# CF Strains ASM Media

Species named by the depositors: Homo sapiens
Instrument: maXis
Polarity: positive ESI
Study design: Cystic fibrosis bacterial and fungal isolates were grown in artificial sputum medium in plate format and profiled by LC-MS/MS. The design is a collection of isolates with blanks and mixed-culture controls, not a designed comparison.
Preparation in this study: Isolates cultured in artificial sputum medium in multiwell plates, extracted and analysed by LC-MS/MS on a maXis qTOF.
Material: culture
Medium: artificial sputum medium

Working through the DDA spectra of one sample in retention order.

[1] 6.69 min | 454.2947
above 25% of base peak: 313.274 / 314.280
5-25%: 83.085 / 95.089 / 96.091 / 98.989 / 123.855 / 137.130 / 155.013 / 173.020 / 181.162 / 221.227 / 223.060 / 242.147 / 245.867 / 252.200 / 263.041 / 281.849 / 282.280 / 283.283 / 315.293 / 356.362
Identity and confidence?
Lipid: LPE 16:0 (C21H44NO7P, [M+H]+). The spectrum gives chain length, not branching or attachment site.
Peak assignments: m/z 83.085 C6H11+; m/z 173.020 C3H10O6P+; m/z 221.227 C16H29+; m/z 282.280 C18H36NO+ (C3H9O6P lost); m/z 313.274 C19H37O3+ (C2H8NO4P lost)

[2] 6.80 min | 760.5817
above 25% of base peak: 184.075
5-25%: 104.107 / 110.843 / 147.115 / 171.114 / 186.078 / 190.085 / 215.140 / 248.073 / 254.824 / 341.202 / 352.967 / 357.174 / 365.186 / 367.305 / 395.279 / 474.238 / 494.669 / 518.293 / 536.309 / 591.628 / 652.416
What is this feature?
PC 34:1, C42H82NO8P, [M+H]+; phosphatidylcholine by its class-specific fragments.
Peak assignments: m/z 104.107 C5H14NO+; m/z 184.075 C12H10NO+; m/z 190.085 C11H12NO2+; m/z 365.186 C20H30O4P+; m/z 395.279 C23H39O5+

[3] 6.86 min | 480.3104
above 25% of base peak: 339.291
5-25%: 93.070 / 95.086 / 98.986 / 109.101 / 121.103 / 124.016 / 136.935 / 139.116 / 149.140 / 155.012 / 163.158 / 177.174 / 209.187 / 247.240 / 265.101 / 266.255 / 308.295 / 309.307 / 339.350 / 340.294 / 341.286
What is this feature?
Lipid: LPE 18:1 (C23H46NO7P, [M+H]+). The chain is known only by its carbons and double bonds.
Peak assignments: m/z 93.070 C7H9+; m/z 95.086 C7H11+; m/z 109.101 C8H13+; m/z 124.016 C2H7NO3P+; m/z 308.295 C20H38NO+ (C3H9O6P lost); m/z 339.291 C21H39O3+ (C2H8NO4P lost)

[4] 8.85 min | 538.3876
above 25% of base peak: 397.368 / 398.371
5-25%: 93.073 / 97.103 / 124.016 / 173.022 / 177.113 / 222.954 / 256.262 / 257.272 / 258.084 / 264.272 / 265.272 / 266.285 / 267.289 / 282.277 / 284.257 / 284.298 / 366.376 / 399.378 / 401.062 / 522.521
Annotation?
LPE 22:0, C27H56NO7P, [M+H]+; lysophosphatidylethanolamine by its class-specific fragments.
Peak assignments: m/z 97.103 C7H13+; m/z 124.016 C2H7NO3P+; m/z 173.022 C3H10O6P+; m/z 256.262 C16H34NO+; m/z 266.285 C18H36N+; m/z 282.277 C18H36NO+; m/z 284.257 C17H34NO2+; m/z 366.376 C24H48NO+ (C3H9O6P lost); m/z 397.368 C25H49O3+ (C2H8NO4P lost)

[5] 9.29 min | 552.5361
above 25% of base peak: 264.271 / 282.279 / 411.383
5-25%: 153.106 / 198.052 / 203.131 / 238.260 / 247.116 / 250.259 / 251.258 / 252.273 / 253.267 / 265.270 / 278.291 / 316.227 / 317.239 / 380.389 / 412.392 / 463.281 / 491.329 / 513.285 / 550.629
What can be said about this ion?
Fragments are those of a ceramide. Mass fits Cer 18:1;O2/17:0, C35H69NO3, as [M+H]+.
Peak assignments: m/z 282.279 C18H36NO+; m/z 380.389 C25H50NO+ (C10H20O2 lost); m/z 411.383 C26H51O3+ (C9H19N lost)

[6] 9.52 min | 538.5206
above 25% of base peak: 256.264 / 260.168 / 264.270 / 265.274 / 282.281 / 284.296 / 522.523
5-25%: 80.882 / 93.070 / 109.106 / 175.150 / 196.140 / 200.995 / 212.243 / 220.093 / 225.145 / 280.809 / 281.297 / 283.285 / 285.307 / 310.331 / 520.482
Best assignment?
Head-group and chain ions give ceramide: Cer 18:1;O2/16:0, C34H67NO3, [M+H]+.
Peak assignments: m/z 93.070 C7H9+; m/z 256.264 C16H34NO+; m/z 264.270 C18H34N+; m/z 282.281 C18H36NO+; m/z 284.296 C18H38NO+

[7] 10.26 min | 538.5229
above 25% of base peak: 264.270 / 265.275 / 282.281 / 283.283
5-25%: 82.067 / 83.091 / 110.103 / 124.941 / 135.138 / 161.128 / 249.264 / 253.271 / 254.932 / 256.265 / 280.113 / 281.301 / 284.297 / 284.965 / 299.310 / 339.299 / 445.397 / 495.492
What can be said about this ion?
Level 3: Cer 18:1;O2/16:0 | C34H67NO3 | [M+H]+. Double-bond positions are not determined.
Peak assignments: m/z 256.265 C16H34NO+; m/z 264.270 C18H34N+; m/z 282.281 C18H36NO+; m/z 284.297 C18H38NO+

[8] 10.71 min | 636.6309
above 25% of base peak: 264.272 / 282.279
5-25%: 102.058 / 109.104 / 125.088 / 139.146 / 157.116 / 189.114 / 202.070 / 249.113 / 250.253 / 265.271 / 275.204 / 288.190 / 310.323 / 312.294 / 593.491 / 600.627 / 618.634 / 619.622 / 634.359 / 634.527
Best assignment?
Cer 18:1;O2/23:0, C41H81NO3, [M+H]+; ceramide by its class-specific fragments. Double-bond positions are not determined.
Peak assignments: m/z 250.253 C17H32N+; m/z 282.279 C18H36NO+

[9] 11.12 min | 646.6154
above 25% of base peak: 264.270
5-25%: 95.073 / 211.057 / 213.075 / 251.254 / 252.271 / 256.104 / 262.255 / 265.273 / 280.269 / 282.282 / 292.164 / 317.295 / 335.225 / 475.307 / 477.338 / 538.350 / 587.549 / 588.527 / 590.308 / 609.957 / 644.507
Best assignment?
[M+H]+ of Cer 18:1;O2/24:2, C42H79NO3 (rule-based lipid annotation).
Peak assignments: m/z 262.255 C18H32N+; m/z 264.270 C18H34N+; m/z 282.282 C18H36NO+

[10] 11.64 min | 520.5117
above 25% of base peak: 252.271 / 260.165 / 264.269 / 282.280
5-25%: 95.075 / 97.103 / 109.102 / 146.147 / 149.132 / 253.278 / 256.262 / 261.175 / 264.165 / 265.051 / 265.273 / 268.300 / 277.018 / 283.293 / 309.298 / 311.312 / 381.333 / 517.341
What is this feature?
Head-group and chain ions give ceramide: Cer 18:1;O2/16:0, C34H67NO3, [M+H-H2O]+.
Peak assignments: m/z 109.102 C8H13+; m/z 149.132 C11H17+; m/z 252.271 C17H34N+; m/z 256.262 C16H34NO+; m/z 264.269 C18H34N+; m/z 268.300 C18H38N+; m/z 282.280 C18H36NO+

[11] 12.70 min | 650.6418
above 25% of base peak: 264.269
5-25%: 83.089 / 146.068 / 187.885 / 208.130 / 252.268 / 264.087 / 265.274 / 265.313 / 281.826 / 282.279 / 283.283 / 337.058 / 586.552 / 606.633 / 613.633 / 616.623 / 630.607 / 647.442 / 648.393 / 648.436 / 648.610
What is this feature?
Cer 18:1;O2/24:0, C42H83NO3, [M+H]+; ceramide by its class-specific fragments. Double-bond positions are not determined.
Peak assignments: m/z 252.268 C17H34N+; m/z 264.269 C18H34N+; m/z 282.279 C18H36NO+

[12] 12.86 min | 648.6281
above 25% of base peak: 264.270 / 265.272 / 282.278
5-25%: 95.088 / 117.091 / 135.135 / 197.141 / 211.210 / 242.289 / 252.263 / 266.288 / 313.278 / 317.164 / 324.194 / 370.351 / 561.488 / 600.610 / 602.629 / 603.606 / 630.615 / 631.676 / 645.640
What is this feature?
Level 3: Cer 18:1;O2/24:1 | C42H81NO3 | [M+H]+. Double-bond positions are not determined.
Peak assignments: m/z 117.091 C6H13O2+; m/z 264.270 C18H34N+; m/z 282.278 C18H36NO+; m/z 600.610 C41H78NO+ (CH4O2 lost); m/z 603.606 C41H79O2+ (CH3NO lost); m/z 630.615 C42H80NO2+ (H2O lost)
